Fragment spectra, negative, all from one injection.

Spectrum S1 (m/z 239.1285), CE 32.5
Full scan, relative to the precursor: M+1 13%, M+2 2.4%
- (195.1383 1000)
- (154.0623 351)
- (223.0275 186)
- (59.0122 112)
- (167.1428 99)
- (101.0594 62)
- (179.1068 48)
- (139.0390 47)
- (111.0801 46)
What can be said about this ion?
Ion C13H19O4-, likely [M-H]- of C13H20O4; structure open. Confidence 0.97. Retention 1.1 min.
Chance of each structure for C13H20O4 [M-H]-: CC(C)CC(=O)C1=C(O)C(CC(C)C)OC1=O (7%) | CC(C)(C)C(=O)C1(O)OC(=O)C=C1C(C)(C)C (in silico) (7%) | other (86%)

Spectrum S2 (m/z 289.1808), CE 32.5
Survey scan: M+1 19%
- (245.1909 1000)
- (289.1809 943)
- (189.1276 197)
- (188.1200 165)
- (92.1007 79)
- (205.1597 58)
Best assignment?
Ion C18H25O3-, likely [M-H]- of C18H26O3; structure open. Confidence 0.98. Retention 1.7 min.
Chance of each structure for C18H26O3 [M-H]-: CC(C)(C)CC1=CC(=CC(=O)O)C=C(CC(C)(C)C)C1=O (5%) | 4-(3,5-ditert-butyl-4-hydroxyphenyl)but-3-enoic acid, CC(C)(C)c1cc(C=CCC(=O)O)cc(C(C)(C)C)c1O (4%) | CCC(C(=O)O)=C1C=C(C(C)(C)C)C(=O)C(C(C)(C)C)=C1 (3%) | other (88%)

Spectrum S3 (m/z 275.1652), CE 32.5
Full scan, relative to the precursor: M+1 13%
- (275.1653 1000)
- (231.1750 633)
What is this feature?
Ion C17H23O3-, likely [M-H]- of C17H24O3; structure open. Confidence 0.90. Retention 1.5 min.
Chance of each structure for C17H24O3 [M-H]-: 3,5-Di-tert-butyl-4-hydroxycinnamic acid, (E)-, CC(C)(C)c1cc(C=CC(=O)O)cc(C(C)(C)C)c1O (33%) | other (67%)

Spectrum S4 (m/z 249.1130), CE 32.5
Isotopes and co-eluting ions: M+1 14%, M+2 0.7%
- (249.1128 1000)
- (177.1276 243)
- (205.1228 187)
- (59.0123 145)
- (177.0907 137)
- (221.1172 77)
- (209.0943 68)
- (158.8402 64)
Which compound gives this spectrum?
Ion C14H17O4-, likely [M-H]- of C14H18O4; structure open. Confidence 0.93. Retention 1.0 min.
Chance of each structure for C14H18O4 [M-H]-: CC1=C(C)C2(C)OC1(C)C1(C)C(=O)OC(=O)C21C (6%) | CC1(C)CC2(C)C(=O)OC3OC(=O)C4CCC1C342 (6%) | C=C1C(=O)OC2C1CCC1(C)COC(=O)C(C)C21 (4%) | CCC12CCC(=O)C(CCC(=O)O)=C1CCC2=O (3%) | other (81%)

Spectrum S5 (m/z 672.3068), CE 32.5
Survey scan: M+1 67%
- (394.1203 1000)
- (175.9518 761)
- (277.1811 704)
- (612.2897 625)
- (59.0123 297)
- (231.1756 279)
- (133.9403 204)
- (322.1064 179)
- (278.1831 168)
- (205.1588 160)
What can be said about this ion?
Unknown. Retention 1.5 min.

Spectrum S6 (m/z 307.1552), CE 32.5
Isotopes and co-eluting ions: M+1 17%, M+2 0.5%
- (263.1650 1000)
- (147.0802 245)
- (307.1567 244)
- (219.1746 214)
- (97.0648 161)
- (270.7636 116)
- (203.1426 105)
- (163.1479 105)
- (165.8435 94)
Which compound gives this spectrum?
The ion is C17H23O5-. Confidence 0.98. Retention 0.6 min.

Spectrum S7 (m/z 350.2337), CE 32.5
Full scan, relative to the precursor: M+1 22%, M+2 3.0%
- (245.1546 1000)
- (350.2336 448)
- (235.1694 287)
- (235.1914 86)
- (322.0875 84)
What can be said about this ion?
The ion is C20H32NO4-. Confidence 0.95. Retention 1.3 min.

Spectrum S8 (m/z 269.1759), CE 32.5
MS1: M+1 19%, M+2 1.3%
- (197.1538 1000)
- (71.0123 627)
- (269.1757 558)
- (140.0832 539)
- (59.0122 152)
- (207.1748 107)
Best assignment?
The ion is C15H25O4-. Confidence 0.97. Retention 0.5 min.

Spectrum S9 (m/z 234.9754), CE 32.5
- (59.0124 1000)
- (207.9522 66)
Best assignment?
Unknown. Retention 0.8 min.

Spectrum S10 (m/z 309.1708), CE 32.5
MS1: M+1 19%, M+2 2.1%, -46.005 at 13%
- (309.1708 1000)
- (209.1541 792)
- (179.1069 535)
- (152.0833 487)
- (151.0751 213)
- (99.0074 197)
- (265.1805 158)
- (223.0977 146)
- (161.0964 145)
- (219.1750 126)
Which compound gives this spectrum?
The ion is C17H25O5-. Confidence 1.00. Retention 0.9 min.

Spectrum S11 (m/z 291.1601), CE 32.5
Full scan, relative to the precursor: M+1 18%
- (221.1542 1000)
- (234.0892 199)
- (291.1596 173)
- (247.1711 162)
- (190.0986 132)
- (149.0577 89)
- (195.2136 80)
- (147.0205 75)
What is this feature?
Ion C17H23O4-, likely [M-H]- of C17H24O4; structure open. Confidence 0.97. Retention 1.0 min.

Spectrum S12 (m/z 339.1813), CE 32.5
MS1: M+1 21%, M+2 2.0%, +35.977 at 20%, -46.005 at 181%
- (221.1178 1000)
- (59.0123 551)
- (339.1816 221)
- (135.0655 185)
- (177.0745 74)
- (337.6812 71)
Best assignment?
The ion is C18H27O6-. Confidence 0.98. Retention 0.9 min.

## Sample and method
Organism or sample type: Homo sapiens
Mass spectrometer: Thermo Q Exactive Orbitrap
Study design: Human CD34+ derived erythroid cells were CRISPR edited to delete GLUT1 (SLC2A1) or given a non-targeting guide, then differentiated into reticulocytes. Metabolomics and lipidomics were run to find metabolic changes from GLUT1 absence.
Sample: method: lipidomics, negative mode; extract: MeOH:MeCN:H2O (5:3:2); material: cultured CD34+-derived reticulocytes
Data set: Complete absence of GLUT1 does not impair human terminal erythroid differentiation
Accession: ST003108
